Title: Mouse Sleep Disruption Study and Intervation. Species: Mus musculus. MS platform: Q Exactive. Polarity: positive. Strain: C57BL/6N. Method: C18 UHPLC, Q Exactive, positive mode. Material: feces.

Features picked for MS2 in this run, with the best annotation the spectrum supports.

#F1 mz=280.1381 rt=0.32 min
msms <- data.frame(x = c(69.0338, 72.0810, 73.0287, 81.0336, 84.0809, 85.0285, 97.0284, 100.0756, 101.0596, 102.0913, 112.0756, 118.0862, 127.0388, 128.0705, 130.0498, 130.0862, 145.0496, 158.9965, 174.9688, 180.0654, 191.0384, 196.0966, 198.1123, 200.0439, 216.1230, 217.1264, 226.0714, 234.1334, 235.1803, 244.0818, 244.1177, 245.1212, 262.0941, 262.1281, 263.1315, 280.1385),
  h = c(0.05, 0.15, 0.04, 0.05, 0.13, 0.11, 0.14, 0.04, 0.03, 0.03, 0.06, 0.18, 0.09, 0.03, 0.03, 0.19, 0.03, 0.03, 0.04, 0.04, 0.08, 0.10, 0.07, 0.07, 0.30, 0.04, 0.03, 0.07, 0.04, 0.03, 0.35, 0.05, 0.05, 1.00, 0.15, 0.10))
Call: Likely formula C11H21NO7 ([M+H]+, ion C11H22NO7+). Estimated probability 0.98.
Candidates for C11H21NO7 [M+H]+, with the chance of each: CC(C)C(NCC(=O)C(O)C(O)C(O)CO)C(=O)O, p=14%; N-(1-Deoxy-1-fructosyl)valine, CC(C)C(NCC1(O)OC(CO)C(O)C1O)C(=O)O, p=11%; N-(1-deoxy-fructopyranos-1-yl)-valine betaine, CC(C)C(NCC1(O)OCC(O)C(O)C1O)C(=O)O, p=9%; something else, p=66%
Peak formulas, by exact mass: 69.0338 = C4H5O+; 72.0810 = C4H10N+; 81.0336 = C5H5O+; 84.0809 = C5H10N+; 85.0285 = C4H5O2+; 97.0284 = C5H5O2+; 112.0756 = C6H10NO+; 118.0862 = C5H12NO2+; 127.0388 = C6H7O3+; 130.0862 = C6H12NO2+; 180.0654 = C9H10NO3+; 196.0966 = C10H14NO3+ (loss of CH8O4); 198.1123 = C10H16NO3+ (loss of CH6O4); 216.1230 = C10H18NO4+ (loss of CH2O2 + H2O); 234.1334 = C10H20NO5+ (loss of CH2O2); 244.1177 = C11H18NO5+ (loss of 2 H2O); 262.1281 = C11H20NO6+ (loss of H2O); 280.1385 = C11H22NO7+ precursor

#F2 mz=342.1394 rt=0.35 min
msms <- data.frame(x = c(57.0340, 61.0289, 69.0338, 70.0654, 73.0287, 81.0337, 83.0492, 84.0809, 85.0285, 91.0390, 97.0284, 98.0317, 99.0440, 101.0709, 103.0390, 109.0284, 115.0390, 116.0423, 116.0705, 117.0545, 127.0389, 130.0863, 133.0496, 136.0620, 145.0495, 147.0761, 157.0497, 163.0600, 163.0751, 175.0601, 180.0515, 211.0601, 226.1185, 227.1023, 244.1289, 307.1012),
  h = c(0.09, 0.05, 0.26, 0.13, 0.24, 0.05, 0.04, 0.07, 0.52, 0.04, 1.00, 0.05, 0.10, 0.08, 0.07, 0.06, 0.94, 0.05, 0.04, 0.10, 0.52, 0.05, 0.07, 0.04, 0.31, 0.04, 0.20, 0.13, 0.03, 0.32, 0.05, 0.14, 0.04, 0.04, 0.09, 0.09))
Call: Likely formula C12H20O10 ([M+NH4]+, ion C12H24NO10+). Estimated probability 0.94.
Peak formulas, by exact mass: 57.0340 = C3H5O+; 61.0289 = C2H5O2+; 69.0338 = C4H5O+; 73.0287 = C3H5O2+; 81.0337 = C5H5O+; 85.0285 = C4H5O2+; 91.0390 = C3H7O3+; 97.0284 = C5H5O2+; 99.0440 = C5H7O2+; 103.0390 = C4H7O3+; 109.0284 = C6H5O2+; 115.0390 = C5H7O3+; 117.0545 = C5H9O3+; 127.0389 = C6H7O3+; 133.0496 = C5H9O4+; 145.0495 = C6H9O4+; 157.0497 = C7H9O4+; 163.0600 = C6H11O5+; 175.0601 = C7H11O5+; 211.0601 = C10H11O5+; 307.1012 = C12H19O9+ (loss of H2O + NH3)

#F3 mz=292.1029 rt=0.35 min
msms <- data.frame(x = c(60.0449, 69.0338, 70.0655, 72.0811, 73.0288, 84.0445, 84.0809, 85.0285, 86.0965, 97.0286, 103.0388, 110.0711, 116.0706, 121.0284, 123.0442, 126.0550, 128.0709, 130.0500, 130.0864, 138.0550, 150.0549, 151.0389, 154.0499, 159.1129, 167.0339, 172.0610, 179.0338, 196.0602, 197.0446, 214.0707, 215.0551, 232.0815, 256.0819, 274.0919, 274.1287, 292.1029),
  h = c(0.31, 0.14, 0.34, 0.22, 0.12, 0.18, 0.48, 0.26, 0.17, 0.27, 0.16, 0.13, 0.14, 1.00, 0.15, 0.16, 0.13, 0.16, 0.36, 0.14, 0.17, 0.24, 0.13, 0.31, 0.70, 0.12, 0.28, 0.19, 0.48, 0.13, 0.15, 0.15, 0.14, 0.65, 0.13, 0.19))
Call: The ion is C11H18NO8+. Estimated probability 1.00.
Peak formulas, by exact mass: 60.0449 = C2H6NO+; 69.0338 = C4H5O+; 70.0655 = C4H8N+; 72.0811 = C4H10N+; 73.0288 = C3H5O2+; 84.0445 = C4H6NO+; 84.0809 = C5H10N+; 85.0285 = C4H5O2+; 86.0965 = C5H12N+; 97.0286 = C5H5O2+; 103.0388 = C4H7O3+; 116.0706 = C5H10NO2+; 121.0284 = C7H5O2+; 123.0442 = C7H7O2+; 126.0550 = C6H8NO2+; 128.0709 = C6H10NO2+; 130.0500 = C5H8NO3+; 130.0864 = C6H12NO2+; 138.0550 = C7H8NO2+; 150.0549 = C8H8NO2+; 151.0389 = C8H7O3+; 154.0499 = C7H8NO3+; 167.0339 = C8H7O4+; 172.0610 = C7H10NO4+; 179.0338 = C9H7O4+; 196.0602 = C9H10NO4+ (loss of C2H8O4); 197.0446 = C9H9O5+ (loss of C2H9NO3); 214.0707 = C9H12NO5+ (loss of C2H6O3); 215.0551 = C9H11O6+ (loss of C2H7NO2); 232.0815 = C9H14NO6+ (loss of C2H4O2); 256.0819 = C11H14NO6+ (loss of 2 H2O); 274.0919 = C11H16NO7+ (loss of H2O); 292.1029 = C11H18NO8+ precursor

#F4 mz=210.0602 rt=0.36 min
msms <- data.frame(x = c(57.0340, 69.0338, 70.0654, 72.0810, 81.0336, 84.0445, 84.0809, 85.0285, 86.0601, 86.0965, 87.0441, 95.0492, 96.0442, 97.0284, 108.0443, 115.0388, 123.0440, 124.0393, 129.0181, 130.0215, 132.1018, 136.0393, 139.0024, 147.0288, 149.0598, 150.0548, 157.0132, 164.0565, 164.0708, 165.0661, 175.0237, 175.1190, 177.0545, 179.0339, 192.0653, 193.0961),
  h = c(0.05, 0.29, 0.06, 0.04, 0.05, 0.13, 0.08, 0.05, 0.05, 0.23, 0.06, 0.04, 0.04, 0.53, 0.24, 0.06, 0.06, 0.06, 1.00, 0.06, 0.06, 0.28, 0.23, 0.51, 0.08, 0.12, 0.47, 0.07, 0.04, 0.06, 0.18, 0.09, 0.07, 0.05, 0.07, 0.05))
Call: The ion is C6H12NO7+. Estimated probability 1.00.
Peak formulas, by exact mass: 57.0340 = C3H5O+; 69.0338 = C4H5O+; 81.0336 = C5H5O+; 85.0285 = C4H5O2+; 87.0441 = C4H7O2+; 97.0284 = C5H5O2+; 115.0388 = C5H7O3+ (loss of CH5NO4); 129.0181 = C5H5O4+ (loss of CH7NO3); 147.0288 = C5H7O5+ (loss of CH5NO2); 157.0132 = C6H5O5+ (loss of 2 H2O + NH3); 175.0237 = C6H7O6+ (loss of H2O + NH3)

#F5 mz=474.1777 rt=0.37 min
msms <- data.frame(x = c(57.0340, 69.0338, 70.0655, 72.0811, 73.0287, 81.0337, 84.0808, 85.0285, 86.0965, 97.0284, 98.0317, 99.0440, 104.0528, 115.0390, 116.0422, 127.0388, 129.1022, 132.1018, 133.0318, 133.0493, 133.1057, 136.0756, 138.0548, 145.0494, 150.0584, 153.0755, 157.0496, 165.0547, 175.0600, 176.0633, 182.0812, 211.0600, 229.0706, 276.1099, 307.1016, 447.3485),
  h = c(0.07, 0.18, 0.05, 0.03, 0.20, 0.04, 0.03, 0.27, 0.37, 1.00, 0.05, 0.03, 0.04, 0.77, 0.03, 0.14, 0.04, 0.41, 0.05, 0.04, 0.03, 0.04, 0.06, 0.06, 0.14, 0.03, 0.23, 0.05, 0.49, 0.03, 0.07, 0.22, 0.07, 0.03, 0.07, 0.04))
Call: The ion is C17H32NO14+. Class: Organooxygen compounds. Estimated probability 0.99.
Peak formulas, by exact mass: 57.0340 = C3H5O+; 69.0338 = C4H5O+; 73.0287 = C3H5O2+; 85.0285 = C4H5O2+; 97.0284 = C5H5O2+; 115.0390 = C5H7O3+; 127.0388 = C6H7O3+; 133.0493 = C5H9O4+; 145.0494 = C6H9O4+; 157.0496 = C7H9O4+; 165.0547 = C9H9O3+; 175.0600 = C7H11O5+; 182.0812 = C9H12NO3+; 211.0600 = C10H11O5+; 229.0706 = C10H13O6+; 307.1016 = C12H19O9+

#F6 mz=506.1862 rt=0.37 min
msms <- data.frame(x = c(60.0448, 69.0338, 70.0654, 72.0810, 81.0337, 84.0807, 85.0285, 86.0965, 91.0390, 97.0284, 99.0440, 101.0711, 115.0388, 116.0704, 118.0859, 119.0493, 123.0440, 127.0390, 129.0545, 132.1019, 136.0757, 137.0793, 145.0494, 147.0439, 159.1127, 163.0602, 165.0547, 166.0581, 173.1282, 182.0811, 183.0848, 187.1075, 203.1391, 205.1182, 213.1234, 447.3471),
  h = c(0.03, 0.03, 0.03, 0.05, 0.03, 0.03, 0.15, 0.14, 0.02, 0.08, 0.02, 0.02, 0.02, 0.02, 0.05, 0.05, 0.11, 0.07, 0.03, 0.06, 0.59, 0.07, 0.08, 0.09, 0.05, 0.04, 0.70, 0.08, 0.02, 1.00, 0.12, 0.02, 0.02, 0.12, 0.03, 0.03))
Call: The ion is C21H32NO13+. Class: Carboxylic acids and derivatives. Estimated probability 0.99.
Peak formulas, by exact mass: 72.0810 = C4H10N+; 85.0285 = C4H5O2+; 86.0965 = C5H12N+; 97.0284 = C5H5O2+; 118.0859 = C5H12NO2+; 119.0493 = C8H7O+; 123.0440 = C7H7O2+; 127.0390 = C6H7O3+; 132.1019 = C6H14NO2+; 136.0757 = C8H10NO+; 145.0494 = C6H9O4+; 147.0439 = C9H7O2+; 163.0602 = C6H11O5+; 165.0547 = C9H9O3+; 182.0811 = C9H12NO3+

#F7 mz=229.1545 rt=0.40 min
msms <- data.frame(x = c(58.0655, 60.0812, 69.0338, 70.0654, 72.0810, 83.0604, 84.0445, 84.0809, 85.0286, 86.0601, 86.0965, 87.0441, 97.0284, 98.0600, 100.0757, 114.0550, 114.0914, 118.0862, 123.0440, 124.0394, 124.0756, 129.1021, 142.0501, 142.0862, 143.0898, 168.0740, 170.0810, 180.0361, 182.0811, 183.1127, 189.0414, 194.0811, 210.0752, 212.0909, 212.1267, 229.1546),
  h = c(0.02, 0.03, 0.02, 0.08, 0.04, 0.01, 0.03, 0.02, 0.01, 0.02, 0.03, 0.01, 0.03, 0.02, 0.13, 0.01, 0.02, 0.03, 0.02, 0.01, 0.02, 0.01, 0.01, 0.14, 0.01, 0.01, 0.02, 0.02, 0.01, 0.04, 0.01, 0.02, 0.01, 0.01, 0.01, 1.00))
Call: The ion is C11H21N2O3+. Class: Carboxylic acids and derivatives. Estimated probability 1.00.
Peak formulas, by exact mass: 58.0655 = C3H8N+; 60.0812 = C3H10N+; 69.0338 = C4H5O+; 70.0654 = C4H8N+; 72.0810 = C4H10N+; 83.0604 = C4H7N2+; 84.0445 = C4H6NO+; 84.0809 = C5H10N+; 85.0286 = C4H5O2+; 86.0601 = C4H8NO+; 86.0965 = C5H12N+; 87.0441 = C4H7O2+; 97.0284 = C5H5O2+; 98.0600 = C5H8NO+; 100.0757 = C5H10NO+; 114.0550 = C5H8NO2+; 114.0914 = C6H12NO+; 118.0862 = C5H12NO2+; 123.0440 = C7H7O2+; 124.0394 = C6H6NO2+; 124.0756 = C7H10NO+; 129.1021 = C6H13N2O+; 142.0501 = C6H8NO3+ (loss of C5H13N); 142.0862 = C7H12NO2+ (loss of C4H9NO); 170.0810 = C8H12NO3+ (loss of C3H9N); 183.1127 = C9H15N2O2+ (loss of C2H6O); 229.1546 = C11H21N2O3+ precursor

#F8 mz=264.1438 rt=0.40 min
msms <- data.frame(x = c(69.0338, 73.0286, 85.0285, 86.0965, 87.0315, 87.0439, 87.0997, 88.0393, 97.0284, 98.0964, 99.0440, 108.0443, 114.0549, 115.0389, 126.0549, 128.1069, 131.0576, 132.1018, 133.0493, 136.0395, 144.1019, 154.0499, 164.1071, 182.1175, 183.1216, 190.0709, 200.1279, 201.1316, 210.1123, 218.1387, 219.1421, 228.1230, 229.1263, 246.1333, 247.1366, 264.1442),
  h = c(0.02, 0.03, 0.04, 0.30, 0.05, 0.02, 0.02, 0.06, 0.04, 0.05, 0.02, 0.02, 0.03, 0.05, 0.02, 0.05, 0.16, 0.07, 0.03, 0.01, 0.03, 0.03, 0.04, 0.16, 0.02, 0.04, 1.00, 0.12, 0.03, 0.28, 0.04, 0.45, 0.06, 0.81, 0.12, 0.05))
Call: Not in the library, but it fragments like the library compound (CC(C)(C)C(N)C(=O)OCC(=O)C(O)C(O)C(O)CO) offset by -30.0106 = -CH2O. That gives C11H21NO6 ([M+H]+). Treat the relationship as a lead only.
Peak formulas, by exact mass: 85.0285 = C4H5O2+; 86.0965 = C5H12N+; 97.0284 = C5H5O2+; 98.0964 = C6H12N+; 126.0549 = C6H8NO2+; 128.1069 = C7H14NO+; 132.1018 = C6H14NO2+; 144.1019 = C7H14NO2+; 164.1071 = C10H14NO+; 182.1175 = C10H16NO2+ (loss of CH6O4); 200.1279 = C10H18NO3+ (loss of CH2O2 + H2O); 210.1123 = C11H16NO3+ (loss of 3 H2O); 218.1387 = C10H20NO4+ (loss of CH2O2); 228.1230 = C11H18NO4+ (loss of 2 H2O); 246.1333 = C11H20NO5+ (loss of H2O); 264.1442 = C11H22NO6+ precursor

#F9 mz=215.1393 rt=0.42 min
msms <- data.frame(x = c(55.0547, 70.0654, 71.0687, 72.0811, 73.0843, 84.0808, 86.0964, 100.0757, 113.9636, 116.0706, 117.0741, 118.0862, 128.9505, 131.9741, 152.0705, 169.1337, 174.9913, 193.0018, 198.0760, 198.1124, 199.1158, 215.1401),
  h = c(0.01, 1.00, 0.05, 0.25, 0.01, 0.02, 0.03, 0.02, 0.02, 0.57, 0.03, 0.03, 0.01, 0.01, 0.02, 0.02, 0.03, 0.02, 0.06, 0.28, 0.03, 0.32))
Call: The ion is C10H19N2O3+. Estimated probability 1.00.
Peak formulas, by exact mass: 70.0654 = C4H8N+; 72.0811 = C4H10N+; 116.0706 = C5H10NO2+ (loss of C5H9NO); 198.1124 = C10H16NO3+ (loss of NH3); 215.1401 = C10H19N2O3+ precursor

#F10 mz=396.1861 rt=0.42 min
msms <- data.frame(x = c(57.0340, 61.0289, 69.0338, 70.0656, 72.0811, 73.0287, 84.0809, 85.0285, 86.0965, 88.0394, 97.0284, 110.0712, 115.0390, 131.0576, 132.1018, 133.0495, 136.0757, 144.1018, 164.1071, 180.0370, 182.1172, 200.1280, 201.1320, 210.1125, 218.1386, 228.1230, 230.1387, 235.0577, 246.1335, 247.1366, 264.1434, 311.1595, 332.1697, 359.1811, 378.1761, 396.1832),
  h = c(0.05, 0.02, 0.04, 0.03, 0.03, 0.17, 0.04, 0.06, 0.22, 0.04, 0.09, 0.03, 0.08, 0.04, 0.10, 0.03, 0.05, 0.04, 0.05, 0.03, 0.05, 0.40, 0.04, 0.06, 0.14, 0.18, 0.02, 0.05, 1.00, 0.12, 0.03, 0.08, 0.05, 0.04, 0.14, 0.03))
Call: Tentative composition C16H30NO10+. Estimated probability 0.76.
Peak formulas, by exact mass: 57.0340 = C3H5O+; 73.0287 = C3H5O2+; 84.0809 = C5H10N+; 85.0285 = C4H5O2+; 86.0965 = C5H12N+; 97.0284 = C5H5O2+; 115.0390 = C5H7O3+; 132.1018 = C6H14NO2+; 136.0757 = C8H10NO+; 164.1071 = C10H14NO+; 182.1172 = C10H16NO2+; 200.1280 = C10H18NO3+; 210.1125 = C11H16NO3+; 218.1386 = C10H20NO4+; 228.1230 = C11H18NO4+; 246.1335 = C11H20NO5+; 332.1697 = C15H26NO7+ (loss of CH2O2 + H2O); 378.1761 = C16H28NO9+ (loss of H2O); 396.1832 = C16H30NO10+ precursor

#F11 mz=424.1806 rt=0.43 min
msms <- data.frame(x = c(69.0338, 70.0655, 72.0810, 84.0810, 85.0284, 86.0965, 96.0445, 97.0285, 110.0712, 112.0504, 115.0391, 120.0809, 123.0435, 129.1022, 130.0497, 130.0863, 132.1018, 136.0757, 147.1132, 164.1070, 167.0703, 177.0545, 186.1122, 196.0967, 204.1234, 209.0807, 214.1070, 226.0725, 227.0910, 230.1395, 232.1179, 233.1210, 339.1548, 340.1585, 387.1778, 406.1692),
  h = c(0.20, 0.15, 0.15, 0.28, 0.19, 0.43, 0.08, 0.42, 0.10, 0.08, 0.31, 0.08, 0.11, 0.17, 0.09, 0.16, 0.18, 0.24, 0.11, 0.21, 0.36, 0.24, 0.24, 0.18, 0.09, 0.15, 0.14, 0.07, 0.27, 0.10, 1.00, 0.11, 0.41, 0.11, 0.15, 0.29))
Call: Tentative composition C17H30NO11+. Estimated probability 0.84.
Peak formulas, by exact mass: 69.0338 = C4H5O+; 85.0284 = C4H5O2+; 97.0285 = C5H5O2+; 115.0391 = C5H7O3+; 123.0435 = C7H7O2+; 164.1070 = C10H14NO+; 167.0703 = C9H11O3+; 177.0545 = C10H9O3+; 186.1122 = C9H16NO3+; 196.0967 = C10H14NO3+; 204.1234 = C9H18NO4+; 209.0807 = C11H13O4+; 214.1070 = C10H16NO4+; 227.0910 = C11H15O5+; 230.1395 = C11H20NO4+; 232.1179 = C10H18NO5+; 406.1692 = C17H28NO10+ (loss of H2O)

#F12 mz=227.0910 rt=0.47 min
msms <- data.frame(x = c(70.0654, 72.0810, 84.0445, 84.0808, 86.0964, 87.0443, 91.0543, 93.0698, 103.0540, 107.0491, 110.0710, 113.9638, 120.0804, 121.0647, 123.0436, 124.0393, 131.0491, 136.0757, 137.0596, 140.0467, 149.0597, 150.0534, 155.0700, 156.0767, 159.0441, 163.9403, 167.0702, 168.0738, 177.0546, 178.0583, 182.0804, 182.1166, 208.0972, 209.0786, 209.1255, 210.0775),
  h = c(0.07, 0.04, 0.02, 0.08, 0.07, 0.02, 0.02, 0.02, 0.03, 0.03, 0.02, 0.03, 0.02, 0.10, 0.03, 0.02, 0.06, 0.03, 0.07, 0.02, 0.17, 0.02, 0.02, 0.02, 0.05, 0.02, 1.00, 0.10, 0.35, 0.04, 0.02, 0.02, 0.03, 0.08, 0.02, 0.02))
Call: Likely formula C11H14O5 ([M+H]+, ion C11H15O5+). Estimated probability 0.96.
Peak formulas, by exact mass: 121.0647 = C8H9O+; 131.0491 = C9H7O+ (loss of C2H8O4); 137.0596 = C8H9O2+ (loss of C3H6O3); 149.0597 = C9H9O2+ (loss of C2H6O3); 159.0441 = C10H7O2+ (loss of CH8O3); 167.0702 = C9H11O3+ (loss of C2H4O2); 177.0546 = C10H9O3+ (loss of CH6O2)

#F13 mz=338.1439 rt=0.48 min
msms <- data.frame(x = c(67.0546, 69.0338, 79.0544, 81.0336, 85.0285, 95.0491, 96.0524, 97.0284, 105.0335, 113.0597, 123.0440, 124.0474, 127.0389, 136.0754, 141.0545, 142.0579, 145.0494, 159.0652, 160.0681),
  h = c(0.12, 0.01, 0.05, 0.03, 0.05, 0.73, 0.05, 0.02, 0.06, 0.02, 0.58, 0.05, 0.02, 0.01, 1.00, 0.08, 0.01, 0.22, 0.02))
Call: Likely formula C13H20O9 ([M+NH4]+, ion C13H24NO9+). Estimated probability 0.99.
Peak formulas, by exact mass: 67.0546 = C5H7+; 79.0544 = C6H7+; 85.0285 = C4H5O2+; 95.0491 = C6H7O+; 105.0335 = C7H5O+; 123.0440 = C7H7O2+; 141.0545 = C7H9O3+; 159.0652 = C7H11O4+

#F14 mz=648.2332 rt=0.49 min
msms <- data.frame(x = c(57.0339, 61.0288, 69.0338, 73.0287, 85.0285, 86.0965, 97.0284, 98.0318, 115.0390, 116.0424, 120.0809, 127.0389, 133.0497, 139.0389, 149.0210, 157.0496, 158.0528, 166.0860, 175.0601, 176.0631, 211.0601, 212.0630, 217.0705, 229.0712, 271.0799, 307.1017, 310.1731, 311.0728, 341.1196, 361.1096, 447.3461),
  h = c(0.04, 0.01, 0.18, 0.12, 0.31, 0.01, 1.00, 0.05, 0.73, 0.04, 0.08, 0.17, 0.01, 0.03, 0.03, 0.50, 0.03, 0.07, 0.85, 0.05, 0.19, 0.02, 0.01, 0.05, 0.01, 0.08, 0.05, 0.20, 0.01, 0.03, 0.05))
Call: Likely formula C24H38O19 ([M+NH4]+, ion C24H42NO19+). Estimated probability 0.94.
Peak formulas, by exact mass: 57.0339 = C3H5O+; 69.0338 = C4H5O+; 73.0287 = C3H5O2+; 85.0285 = C4H5O2+; 97.0284 = C5H5O2+; 115.0390 = C5H7O3+; 127.0389 = C6H7O3+; 157.0496 = C7H9O4+; 166.0860 = C9H12NO2+; 175.0601 = C7H11O5+; 211.0601 = C10H11O5+; 229.0712 = C10H13O6+; 307.1017 = C12H19O9+

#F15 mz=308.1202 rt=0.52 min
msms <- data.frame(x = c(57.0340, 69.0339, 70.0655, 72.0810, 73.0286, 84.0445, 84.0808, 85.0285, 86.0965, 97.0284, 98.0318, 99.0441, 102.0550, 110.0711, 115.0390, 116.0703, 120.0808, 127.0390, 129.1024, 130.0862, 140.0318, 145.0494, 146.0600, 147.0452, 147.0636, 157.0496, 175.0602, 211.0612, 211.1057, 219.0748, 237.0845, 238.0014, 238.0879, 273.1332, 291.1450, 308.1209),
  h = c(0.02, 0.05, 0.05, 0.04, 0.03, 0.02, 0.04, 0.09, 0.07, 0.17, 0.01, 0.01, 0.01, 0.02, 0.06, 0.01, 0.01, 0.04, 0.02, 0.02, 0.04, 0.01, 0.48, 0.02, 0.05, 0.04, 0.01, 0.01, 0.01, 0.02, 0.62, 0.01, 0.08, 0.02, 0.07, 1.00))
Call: Likely formula C12H19N3O5 ([M+Na]+, ion C12H19N3NaO5+). Estimated probability 0.93.
Peak formulas, by exact mass: 69.0339 = C4H5O+; 70.0655 = C4H8N+; 72.0810 = C4H10N+; 73.0286 = C3H5O2+; 84.0808 = C5H10N+; 85.0285 = C4H5O2+; 86.0965 = C5H12N+; 97.0284 = C5H5O2+; 115.0390 = C5H7O3+; 127.0390 = C6H7O3+; 140.0318 = C4H7NNaO3+; 146.0600 = C9H8NO+; 157.0496 = C7H9O4+; 237.0845 = C9H14N2NaO4+ (loss of C3H5NO); 308.1209 = C12H19N3NaO5+ precursor

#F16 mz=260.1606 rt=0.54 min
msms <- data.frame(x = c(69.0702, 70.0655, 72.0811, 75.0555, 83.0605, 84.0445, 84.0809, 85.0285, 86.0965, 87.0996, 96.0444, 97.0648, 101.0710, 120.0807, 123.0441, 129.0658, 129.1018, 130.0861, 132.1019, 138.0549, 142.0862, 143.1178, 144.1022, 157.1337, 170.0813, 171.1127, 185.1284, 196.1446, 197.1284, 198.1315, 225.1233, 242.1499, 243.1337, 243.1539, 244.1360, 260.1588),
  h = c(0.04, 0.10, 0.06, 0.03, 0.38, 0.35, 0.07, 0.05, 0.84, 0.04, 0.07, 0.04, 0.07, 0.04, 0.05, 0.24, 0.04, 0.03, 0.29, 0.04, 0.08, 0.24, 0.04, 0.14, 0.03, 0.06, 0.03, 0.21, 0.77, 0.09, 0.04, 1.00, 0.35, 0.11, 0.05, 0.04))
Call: Likely formula C11H21N3O4 ([M+H]+, ion C11H22N3O4+). Estimated probability 0.99.
Candidates for C11H21N3O4 [M+H]+, with the chance of each: Gln-Ile, CCC(C)C(NC(=O)C(N)CCC(N)=O)C(=O)O, p=10%; Gln-Leu, CC(C)CC(NC(=O)C(N)CCC(N)=O)C(=O)O, p=6%; something else, p=84%
Peak formulas, by exact mass: 70.0655 = C4H8N+; 72.0811 = C4H10N+; 83.0605 = C4H7N2+; 84.0445 = C4H6NO+; 84.0809 = C5H10N+; 85.0285 = C4H5O2+; 86.0965 = C5H12N+; 96.0444 = C5H6NO+; 101.0710 = C4H9N2O+; 123.0441 = C7H7O2+; 129.0658 = C5H9N2O2+; 132.1019 = C6H14NO2+; 142.0862 = C7H12NO2+; 143.1178 = C7H15N2O+; 157.1337 = C8H17N2O+; 171.1127 = C8H15N2O2+ (loss of C3H7NO2); 196.1446 = C10H18N3O+ (loss of CH2O2 + H2O); 197.1284 = C10H17N2O2+ (loss of CH5NO2); 225.1233 = C11H17N2O3+ (loss of H2O + NH3); 242.1499 = C11H20N3O3+ (loss of H2O); 243.1337 = C11H19N2O4+ (loss of NH3); 260.1588 = C11H22N3O4+ precursor

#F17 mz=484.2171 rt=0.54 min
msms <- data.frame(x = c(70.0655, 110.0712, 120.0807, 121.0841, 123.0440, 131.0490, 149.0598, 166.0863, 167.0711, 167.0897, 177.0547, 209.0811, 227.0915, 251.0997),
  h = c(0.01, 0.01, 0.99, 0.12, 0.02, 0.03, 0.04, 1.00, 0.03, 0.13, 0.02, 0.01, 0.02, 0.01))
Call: The ion is C23H34NO10+. Estimated probability 0.96.
Peak formulas, by exact mass: 120.0807 = C8H10N+; 149.0598 = C9H9O2+; 166.0863 = C9H12NO2+

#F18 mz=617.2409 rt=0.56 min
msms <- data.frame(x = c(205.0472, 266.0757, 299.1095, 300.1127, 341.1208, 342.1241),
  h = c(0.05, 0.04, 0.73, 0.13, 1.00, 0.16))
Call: No confident match or formula.
